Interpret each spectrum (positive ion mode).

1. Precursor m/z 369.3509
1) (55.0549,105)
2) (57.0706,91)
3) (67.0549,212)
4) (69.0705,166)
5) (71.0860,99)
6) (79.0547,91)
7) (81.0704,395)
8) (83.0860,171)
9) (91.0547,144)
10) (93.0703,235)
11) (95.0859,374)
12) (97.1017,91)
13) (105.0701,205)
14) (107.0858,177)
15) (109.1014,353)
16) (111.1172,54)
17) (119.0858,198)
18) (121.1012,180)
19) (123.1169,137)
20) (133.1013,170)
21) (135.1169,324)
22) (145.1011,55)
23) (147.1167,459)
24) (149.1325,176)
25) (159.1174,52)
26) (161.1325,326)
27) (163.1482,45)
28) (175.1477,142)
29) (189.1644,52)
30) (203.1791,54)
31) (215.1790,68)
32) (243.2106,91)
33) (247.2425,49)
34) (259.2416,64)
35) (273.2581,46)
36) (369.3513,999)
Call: The ion is C27H45+. Class: Steroids and steroid derivatives. Confidence 1.00. Eluted at 94 s.
Peak formulas, by exact mass: 369.3513 = C27H45+ precursor; 273.2581 = C20H33+; 259.2416 = C19H31+; 247.2425 = C18H31+; 243.2106 = C18H27+; 203.1791 = C15H23+; 189.1644 = C14H21+; 175.1477 = C13H19+; 163.1482 = C12H19+; 161.1325 = C12H17+; 159.1174 = C12H15+; 149.1325 = C11H17+; 147.1167 = C11H15+; 145.1011 = C11H13+; 135.1169 = C10H15+; 133.1013 = C10H13+; 123.1169 = C9H15+; 121.1012 = C9H13+; 119.0858 = C9H11+; 111.1172 = C8H15+; 109.1014 = C8H13+; 107.0858 = C8H11+; 105.0701 = C8H9+; 97.1017 = C7H13+; 95.0859 = C7H11+; 93.0703 = C7H9+; 91.0547 = C7H7+; 83.0860 = C6H11+; 81.0704 = C6H9+; 79.0547 = C6H7+; 71.0860 = C5H11+; 69.0705 = C5H9+; 67.0549 = C5H7+; 57.0706 = C4H9+; 55.0549 = C4H7+

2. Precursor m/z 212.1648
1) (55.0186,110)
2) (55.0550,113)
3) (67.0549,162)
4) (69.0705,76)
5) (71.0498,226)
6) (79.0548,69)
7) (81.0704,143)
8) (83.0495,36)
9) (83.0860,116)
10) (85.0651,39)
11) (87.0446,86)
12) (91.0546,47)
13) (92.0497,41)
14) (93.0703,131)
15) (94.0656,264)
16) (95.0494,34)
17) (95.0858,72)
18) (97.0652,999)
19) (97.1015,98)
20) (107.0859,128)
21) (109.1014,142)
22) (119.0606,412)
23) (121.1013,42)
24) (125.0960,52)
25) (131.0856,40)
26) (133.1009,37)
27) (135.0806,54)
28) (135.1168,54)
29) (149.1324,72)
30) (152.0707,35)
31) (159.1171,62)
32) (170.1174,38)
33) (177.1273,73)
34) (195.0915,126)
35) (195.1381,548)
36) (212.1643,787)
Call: The ion is C12H22NO2+. Confidence 0.97. Eluted at 138 s.
Peak formulas, by exact mass: 212.1643 = C12H22NO2+ precursor; 195.1381 = C12H19O2+; 177.1273 = C12H17O+; 159.1171 = C12H15+; 149.1324 = C11H17+; 135.1168 = C10H15+; 135.0806 = C9H11O+; 125.0960 = C8H13O+; 121.1013 = C9H13+; 109.1014 = C8H13+; 107.0859 = C8H11+; 97.1015 = C7H13+; 97.0652 = C6H9O+; 95.0858 = C7H11+; 94.0656 = C6H8N+; 93.0703 = C7H9+; 92.0497 = C6H6N+; 91.0546 = C7H7+; 87.0446 = C4H7O2+; 83.0860 = C6H11+; 81.0704 = C6H9+; 79.0548 = C6H7+; 71.0498 = C4H7O+; 69.0705 = C5H9+; 67.0549 = C5H7+; 55.0550 = C4H7+; 55.0186 = C3H3O+

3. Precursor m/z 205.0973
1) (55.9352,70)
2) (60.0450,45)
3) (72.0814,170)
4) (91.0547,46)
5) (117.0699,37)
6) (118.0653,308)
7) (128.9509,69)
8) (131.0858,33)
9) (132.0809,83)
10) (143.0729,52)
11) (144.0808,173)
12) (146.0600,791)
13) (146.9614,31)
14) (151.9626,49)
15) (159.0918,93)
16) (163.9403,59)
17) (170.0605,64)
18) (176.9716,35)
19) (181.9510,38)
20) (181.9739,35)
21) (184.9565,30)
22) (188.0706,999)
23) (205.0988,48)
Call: [M+H]+ of C11H12N2O2. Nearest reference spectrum Tryptophan, NC(Cc1c[nH]c2ccccc12)C(=O)O; the fit is partial, so an isomer is as likely. Alternative with the same formula: O=C(O)CNCc1c[nH]c2ccccc12. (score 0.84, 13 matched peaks). Eluted at 123 s.
Peak formulas, by exact mass: 205.0988 = C11H13N2O2+ precursor; 188.0706 = C11H10NO2+; 170.0605 = C11H8NO+; 159.0918 = C10H11N2+; 146.0600 = C9H8NO+; 144.0808 = C10H10N+; 132.0809 = C9H10N+; 118.0653 = C8H8N+; 117.0699 = C9H9+; 91.0547 = C7H7+

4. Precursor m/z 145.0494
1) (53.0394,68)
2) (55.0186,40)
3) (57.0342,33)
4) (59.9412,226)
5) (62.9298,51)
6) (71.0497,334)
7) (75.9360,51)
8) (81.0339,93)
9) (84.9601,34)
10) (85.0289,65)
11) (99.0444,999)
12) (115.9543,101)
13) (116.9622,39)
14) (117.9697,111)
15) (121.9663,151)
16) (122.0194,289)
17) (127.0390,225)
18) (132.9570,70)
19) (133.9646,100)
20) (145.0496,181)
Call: The ion is C6H9O4+. Confidence 1.00. Eluted at 94 s.
Peak formulas, by exact mass: 145.0496 = C6H9O4+ precursor; 127.0390 = C6H7O3+; 99.0444 = C5H7O2+; 85.0289 = C4H5O2+; 81.0339 = C5H5O+; 71.0497 = C4H7O+; 53.0394 = C4H5+

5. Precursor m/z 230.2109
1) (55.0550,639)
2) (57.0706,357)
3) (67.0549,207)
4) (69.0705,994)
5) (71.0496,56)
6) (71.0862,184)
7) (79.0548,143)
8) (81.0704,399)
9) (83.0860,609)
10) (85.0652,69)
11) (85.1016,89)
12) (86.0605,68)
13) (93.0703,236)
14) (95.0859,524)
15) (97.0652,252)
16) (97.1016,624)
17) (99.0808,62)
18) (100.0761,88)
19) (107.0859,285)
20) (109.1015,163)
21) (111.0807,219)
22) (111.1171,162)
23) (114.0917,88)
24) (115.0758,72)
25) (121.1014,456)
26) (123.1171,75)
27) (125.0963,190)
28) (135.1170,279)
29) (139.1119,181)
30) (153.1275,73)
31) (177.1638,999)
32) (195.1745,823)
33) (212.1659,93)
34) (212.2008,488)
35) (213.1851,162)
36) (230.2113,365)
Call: The ion is C13H28NO2+. Confidence 0.99. Eluted at 156 s.
Peak formulas, by exact mass: 230.2113 = C13H28NO2+ precursor; 213.1851 = C13H25O2+; 212.2008 = C13H26NO+; 195.1745 = C13H23O+; 177.1638 = C13H21+; 153.1275 = C10H17O+; 135.1170 = C10H15+; 125.0963 = C8H13O+; 123.1171 = C9H15+; 121.1014 = C9H13+; 115.0758 = C6H11O2+; 114.0917 = C6H12NO+; 111.1171 = C8H15+; 111.0807 = C7H11O+; 109.1015 = C8H13+; 107.0859 = C8H11+; 100.0761 = C5H10NO+; 99.0808 = C6H11O+; 97.1016 = C7H13+; 97.0652 = C6H9O+; 95.0859 = C7H11+; 93.0703 = C7H9+; 86.0605 = C4H8NO+; 85.1016 = C6H13+; 85.0652 = C5H9O+; 83.0860 = C6H11+; 81.0704 = C6H9+; 79.0548 = C6H7+; 71.0862 = C5H11+; 71.0496 = C4H7O+; 69.0705 = C5H9+; 67.0549 = C5H7+; 57.0706 = C4H9+; 55.0550 = C4H7+

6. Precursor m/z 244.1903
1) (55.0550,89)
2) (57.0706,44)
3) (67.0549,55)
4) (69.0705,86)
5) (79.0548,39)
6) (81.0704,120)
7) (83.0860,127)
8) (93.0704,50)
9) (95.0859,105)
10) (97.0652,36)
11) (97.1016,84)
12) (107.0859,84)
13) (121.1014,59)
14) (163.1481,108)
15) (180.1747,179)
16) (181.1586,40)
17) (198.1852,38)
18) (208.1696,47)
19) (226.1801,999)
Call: The ion is C13H26NO3+. Class: Fatty Acyls. Confidence 1.00. Eluted at 155 s.
Peak formulas, by exact mass: 226.1801 = C13H24NO2+; 208.1696 = C13H22NO+; 181.1586 = C12H21O+; 180.1747 = C12H22N+; 163.1481 = C12H19+; 121.1014 = C9H13+; 107.0859 = C8H11+; 97.1016 = C7H13+; 95.0859 = C7H11+; 93.0704 = C7H9+; 83.0860 = C6H11+; 81.0704 = C6H9+; 69.0705 = C5H9+; 67.0549 = C5H7+; 57.0706 = C4H9+; 55.0550 = C4H7+

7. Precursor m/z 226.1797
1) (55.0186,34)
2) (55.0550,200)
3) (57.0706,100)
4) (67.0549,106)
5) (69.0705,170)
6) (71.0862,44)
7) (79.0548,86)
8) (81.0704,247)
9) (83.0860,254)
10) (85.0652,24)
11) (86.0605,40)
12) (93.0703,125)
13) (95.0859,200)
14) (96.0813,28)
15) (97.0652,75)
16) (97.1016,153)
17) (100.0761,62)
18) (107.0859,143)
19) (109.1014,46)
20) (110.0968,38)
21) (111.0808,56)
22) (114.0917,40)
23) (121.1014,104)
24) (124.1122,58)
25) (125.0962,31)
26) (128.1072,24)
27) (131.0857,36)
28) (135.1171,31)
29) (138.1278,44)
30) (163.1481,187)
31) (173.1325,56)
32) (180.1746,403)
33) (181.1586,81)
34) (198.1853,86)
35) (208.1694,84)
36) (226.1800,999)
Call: The ion is C13H24NO2+. Confidence 1.00. Eluted at 155 s.
Peak formulas, by exact mass: 226.1800 = C13H24NO2+ precursor; 208.1694 = C13H22NO+; 198.1853 = C12H24NO+; 181.1586 = C12H21O+; 180.1746 = C12H22N+; 173.1325 = C13H17+; 163.1481 = C12H19+; 138.1278 = C9H16N+; 135.1171 = C10H15+; 131.0857 = C10H11+; 128.1072 = C7H14NO+; 125.0962 = C8H13O+; 124.1122 = C8H14N+; 121.1014 = C9H13+; 114.0917 = C6H12NO+; 111.0808 = C7H11O+; 110.0968 = C7H12N+; 109.1014 = C8H13+; 107.0859 = C8H11+; 100.0761 = C5H10NO+; 97.1016 = C7H13+; 97.0652 = C6H9O+; 96.0813 = C6H10N+; 95.0859 = C7H11+; 93.0703 = C7H9+; 86.0605 = C4H8NO+; 85.0652 = C5H9O+; 83.0860 = C6H11+; 81.0704 = C6H9+; 79.0548 = C6H7+; 71.0862 = C5H11+; 69.0705 = C5H9+; 67.0549 = C5H7+; 57.0706 = C4H9+; 55.0550 = C4H7+; 55.0186 = C3H3O+

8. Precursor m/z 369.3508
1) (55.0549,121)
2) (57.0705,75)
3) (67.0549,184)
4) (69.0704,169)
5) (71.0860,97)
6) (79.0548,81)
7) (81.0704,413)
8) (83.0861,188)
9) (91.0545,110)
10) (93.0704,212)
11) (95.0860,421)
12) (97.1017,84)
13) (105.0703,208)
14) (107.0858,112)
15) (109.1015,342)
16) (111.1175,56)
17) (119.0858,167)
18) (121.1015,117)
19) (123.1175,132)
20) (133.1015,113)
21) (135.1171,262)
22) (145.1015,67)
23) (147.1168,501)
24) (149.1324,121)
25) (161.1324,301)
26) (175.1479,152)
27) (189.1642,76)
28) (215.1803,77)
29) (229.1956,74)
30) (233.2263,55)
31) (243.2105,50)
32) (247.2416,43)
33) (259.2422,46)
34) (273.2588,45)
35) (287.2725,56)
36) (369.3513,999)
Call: The ion is C27H45+. Class: Steroids and steroid derivatives. Confidence 1.00. Eluted at 106 s.
Peak formulas, by exact mass: 369.3513 = C27H45+ precursor; 273.2588 = C20H33+; 259.2422 = C19H31+; 247.2416 = C18H31+; 243.2105 = C18H27+; 233.2263 = C17H29+; 229.1956 = C17H25+; 215.1803 = C16H23+; 189.1642 = C14H21+; 175.1479 = C13H19+; 161.1324 = C12H17+; 149.1324 = C11H17+; 147.1168 = C11H15+; 145.1015 = C11H13+; 135.1171 = C10H15+; 133.1015 = C10H13+; 123.1175 = C9H15+; 121.1015 = C9H13+; 119.0858 = C9H11+; 111.1175 = C8H15+; 109.1015 = C8H13+; 107.0858 = C8H11+; 105.0703 = C8H9+; 97.1017 = C7H13+; 95.0860 = C7H11+; 93.0704 = C7H9+; 91.0545 = C7H7+; 83.0861 = C6H11+; 81.0704 = C6H9+; 79.0548 = C6H7+; 71.0860 = C5H11+; 69.0704 = C5H9+; 67.0549 = C5H7+; 57.0705 = C4H9+; 55.0549 = C4H7+

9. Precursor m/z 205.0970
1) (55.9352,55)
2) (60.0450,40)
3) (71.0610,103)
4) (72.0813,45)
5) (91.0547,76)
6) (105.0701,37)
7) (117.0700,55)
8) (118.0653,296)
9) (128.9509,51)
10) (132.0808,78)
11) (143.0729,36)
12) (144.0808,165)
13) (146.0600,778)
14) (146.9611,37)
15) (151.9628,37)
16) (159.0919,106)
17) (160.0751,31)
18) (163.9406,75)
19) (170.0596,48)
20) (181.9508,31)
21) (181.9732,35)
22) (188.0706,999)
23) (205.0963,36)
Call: Putatively Tryptophan (C11H12N2O2, [M+H]+): [nH]1cc(CC(N)C(=O)O)c2ccccc12. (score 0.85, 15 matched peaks). Eluted at 89 s.
Peak formulas, by exact mass: 205.0963 = C11H13N2O2+ precursor; 188.0706 = C11H10NO2+; 170.0596 = C11H8NO+; 160.0751 = C10H10NO+; 159.0919 = C10H11N2+ tryptophan immonium; 146.0600 = C9H8NO+; 144.0808 = C10H10N+; 132.0808 = C9H10N+; 118.0653 = C8H8N+; 117.0700 = C9H9+; 91.0547 = C7H7+

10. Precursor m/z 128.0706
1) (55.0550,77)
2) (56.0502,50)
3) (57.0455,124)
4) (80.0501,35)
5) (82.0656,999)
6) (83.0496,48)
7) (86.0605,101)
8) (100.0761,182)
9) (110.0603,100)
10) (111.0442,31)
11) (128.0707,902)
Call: The ion is C6H10NO2+. Confidence 1.00. Eluted at 105 s.
Peak formulas, by exact mass: 128.0707 = C6H10NO2+ precursor; 110.0603 = C6H8NO+; 100.0761 = C5H10NO+; 86.0605 = C4H8NO+; 83.0496 = C5H7O+; 82.0656 = C5H8N+; 56.0502 = C3H6N+; 55.0550 = C4H7+

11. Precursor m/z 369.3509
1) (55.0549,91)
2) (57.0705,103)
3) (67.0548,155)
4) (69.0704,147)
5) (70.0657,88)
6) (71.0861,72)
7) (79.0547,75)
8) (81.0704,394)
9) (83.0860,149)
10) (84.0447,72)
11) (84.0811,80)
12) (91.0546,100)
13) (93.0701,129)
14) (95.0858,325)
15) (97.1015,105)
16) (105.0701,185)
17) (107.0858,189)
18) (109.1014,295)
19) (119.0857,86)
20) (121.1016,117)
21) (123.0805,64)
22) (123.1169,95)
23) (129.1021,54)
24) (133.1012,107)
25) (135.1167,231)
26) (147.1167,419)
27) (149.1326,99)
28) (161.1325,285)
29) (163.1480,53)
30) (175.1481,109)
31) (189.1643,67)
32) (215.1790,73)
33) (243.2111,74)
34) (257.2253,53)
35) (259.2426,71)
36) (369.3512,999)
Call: Level 4: C27H45+. Eluted at 117 s.
Peak formulas, by exact mass: 369.3512 = C27H45+ precursor; 259.2426 = C19H31+; 243.2111 = C18H27+; 215.1790 = C16H23+; 189.1643 = C14H21+; 175.1481 = C13H19+; 163.1480 = C12H19+; 161.1325 = C12H17+; 149.1326 = C11H17+; 147.1167 = C11H15+; 135.1167 = C10H15+; 133.1012 = C10H13+; 123.1169 = C9H15+; 121.1016 = C9H13+; 119.0857 = C9H11+; 109.1014 = C8H13+; 107.0858 = C8H11+; 105.0701 = C8H9+; 97.1015 = C7H13+; 95.0858 = C7H11+; 93.0701 = C7H9+; 91.0546 = C7H7+; 83.0860 = C6H11+; 81.0704 = C6H9+; 79.0547 = C6H7+; 71.0861 = C5H11+; 69.0704 = C5H9+; 67.0548 = C5H7+; 57.0705 = C4H9+; 55.0549 = C4H7+

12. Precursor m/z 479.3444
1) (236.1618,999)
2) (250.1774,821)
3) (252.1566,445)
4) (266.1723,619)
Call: No confident match or formula. Eluted at 163 s.

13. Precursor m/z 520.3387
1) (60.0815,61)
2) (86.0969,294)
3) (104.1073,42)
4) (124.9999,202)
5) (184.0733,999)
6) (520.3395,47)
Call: Lipid: LPC 18:2 (C26H50NO7P, [M+H]+). Eluted at 170 s.
Peak formulas, by exact mass: 520.3395 = C26H51NO7P+ precursor; 184.0733 = C5H15NO4P+; 124.9999 = C2H6O4P+; 104.1073 = C5H14NO+; 86.0969 = C5H12N+; 60.0815 = C3H10N+

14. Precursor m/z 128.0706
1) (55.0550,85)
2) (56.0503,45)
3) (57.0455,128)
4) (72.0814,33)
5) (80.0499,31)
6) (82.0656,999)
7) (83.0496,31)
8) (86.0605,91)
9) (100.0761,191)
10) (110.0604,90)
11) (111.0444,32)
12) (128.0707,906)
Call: The ion is C6H10NO2+. Class: Carboxylic acids and derivatives. Confidence 1.00. Eluted at 94 s.
Peak formulas, by exact mass: 128.0707 = C6H10NO2+ precursor; 110.0604 = C6H8NO+; 100.0761 = C5H10NO+; 86.0605 = C4H8NO+; 82.0656 = C5H8N+; 56.0503 = C3H6N+; 55.0550 = C4H7+

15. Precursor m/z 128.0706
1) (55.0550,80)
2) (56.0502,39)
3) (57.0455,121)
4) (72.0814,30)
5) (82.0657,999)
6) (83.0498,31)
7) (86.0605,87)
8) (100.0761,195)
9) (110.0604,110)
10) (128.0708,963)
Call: The ion is C6H10NO2+. Confidence 1.00. Eluted at 116 s.
Peak formulas, by exact mass: 128.0708 = C6H10NO2+ precursor; 110.0604 = C6H8NO+; 100.0761 = C5H10NO+; 86.0605 = C4H8NO+; 82.0657 = C5H8N+; 55.0550 = C4H7+

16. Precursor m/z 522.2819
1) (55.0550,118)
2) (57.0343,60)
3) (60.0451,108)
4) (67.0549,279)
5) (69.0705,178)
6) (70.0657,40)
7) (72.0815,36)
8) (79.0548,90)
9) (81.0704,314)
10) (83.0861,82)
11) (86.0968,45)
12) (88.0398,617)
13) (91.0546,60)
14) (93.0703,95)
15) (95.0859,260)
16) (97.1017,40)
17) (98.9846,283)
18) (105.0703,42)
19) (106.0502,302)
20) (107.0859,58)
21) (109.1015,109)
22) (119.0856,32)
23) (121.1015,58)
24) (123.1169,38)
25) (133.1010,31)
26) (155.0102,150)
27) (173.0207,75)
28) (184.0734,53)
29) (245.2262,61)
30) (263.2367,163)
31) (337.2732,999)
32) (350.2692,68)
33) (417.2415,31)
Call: C24H45NO9P+; most likely C24H44NO9P as [M+H]+. No structure assigned. Class: Glycerophospholipids. Confidence 0.98. Eluted at 158 s.
Peak formulas, by exact mass: 350.2692 = C21H36NO3+; 337.2732 = C21H37O3+; 263.2367 = C18H31O+; 245.2262 = C18H29+; 184.0734 = C5H15NO4P+; 173.0207 = C3H10O6P+; 155.0102 = C3H8O5P+; 121.1015 = C9H13+; 109.1015 = C8H13+; 107.0859 = C8H11+; 106.0502 = C3H8NO3+; 105.0703 = C8H9+; 98.9846 = H4O4P+; 97.1017 = C7H13+; 95.0859 = C7H11+; 93.0703 = C7H9+; 91.0546 = C7H7+; 88.0398 = C3H6NO2+; 86.0968 = C5H12N+; 83.0861 = C6H11+; 81.0704 = C6H9+; 79.0548 = C6H7+; 69.0705 = C5H9+; 67.0549 = C5H7+; 60.0451 = C2H6NO+; 57.0343 = C3H5O+; 55.0550 = C4H7+

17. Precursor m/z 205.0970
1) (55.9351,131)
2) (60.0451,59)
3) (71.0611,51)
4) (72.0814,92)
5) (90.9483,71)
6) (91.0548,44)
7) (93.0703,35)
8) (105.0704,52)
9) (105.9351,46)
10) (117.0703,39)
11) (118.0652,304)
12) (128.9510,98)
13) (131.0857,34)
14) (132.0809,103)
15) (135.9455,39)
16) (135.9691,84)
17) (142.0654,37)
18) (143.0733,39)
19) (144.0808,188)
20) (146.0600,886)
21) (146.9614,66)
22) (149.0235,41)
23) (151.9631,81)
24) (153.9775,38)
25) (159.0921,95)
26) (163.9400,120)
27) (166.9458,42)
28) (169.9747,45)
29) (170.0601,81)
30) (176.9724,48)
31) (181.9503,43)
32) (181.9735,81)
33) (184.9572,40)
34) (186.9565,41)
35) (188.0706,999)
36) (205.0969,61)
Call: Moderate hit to Tryptophan, c1cccc2c(CC(N)C(=O)O)c[nH]c12; C11H12N2O2 as [M+H]+. The formula is firmer than the structure. Alternative with the same formula: O=C(O)CNCc1c[nH]c2ccccc12. Compound class: Indoles and derivatives. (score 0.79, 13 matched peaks). Eluted at 99 s.
Peak formulas, by exact mass: 205.0969 = C11H13N2O2+ precursor; 188.0706 = C11H10NO2+; 170.0601 = C11H8NO+; 159.0921 = C10H11N2+; 146.0600 = C9H8NO+; 144.0808 = C10H10N+; 142.0654 = C10H8N+; 132.0809 = C9H10N+; 118.0652 = C8H8N+; 91.0548 = C7H7+

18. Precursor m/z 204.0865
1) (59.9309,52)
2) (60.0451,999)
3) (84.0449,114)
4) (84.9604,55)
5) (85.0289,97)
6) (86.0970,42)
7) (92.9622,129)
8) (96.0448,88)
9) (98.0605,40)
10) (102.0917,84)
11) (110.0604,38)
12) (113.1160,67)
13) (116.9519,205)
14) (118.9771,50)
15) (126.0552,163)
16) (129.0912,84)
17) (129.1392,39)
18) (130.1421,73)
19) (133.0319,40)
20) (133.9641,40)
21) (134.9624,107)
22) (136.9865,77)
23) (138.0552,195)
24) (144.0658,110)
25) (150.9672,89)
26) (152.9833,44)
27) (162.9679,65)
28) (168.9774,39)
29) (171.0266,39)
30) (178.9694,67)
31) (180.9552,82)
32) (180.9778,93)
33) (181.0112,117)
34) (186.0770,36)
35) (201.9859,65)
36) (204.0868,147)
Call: The ion is C8H14NO5+. Confidence 0.99. Eluted at 100 s.
Peak formulas, by exact mass: 204.0868 = C8H14NO5+ precursor; 144.0658 = C6H10NO3+; 138.0552 = C7H8NO2+; 129.0912 = C7H13O2+; 126.0552 = C6H8NO2+; 102.0917 = C5H12NO+; 96.0448 = C5H6NO+; 86.0970 = C5H12N+; 85.0289 = C4H5O2+; 84.0449 = C4H6NO+; 60.0451 = C2H6NO+

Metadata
Species: Golden Syrian hamster
Instrument: Q Exactive Plus
Health: uninfected
Method: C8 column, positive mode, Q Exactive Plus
Treatment: antibiotics
Material: liver
Data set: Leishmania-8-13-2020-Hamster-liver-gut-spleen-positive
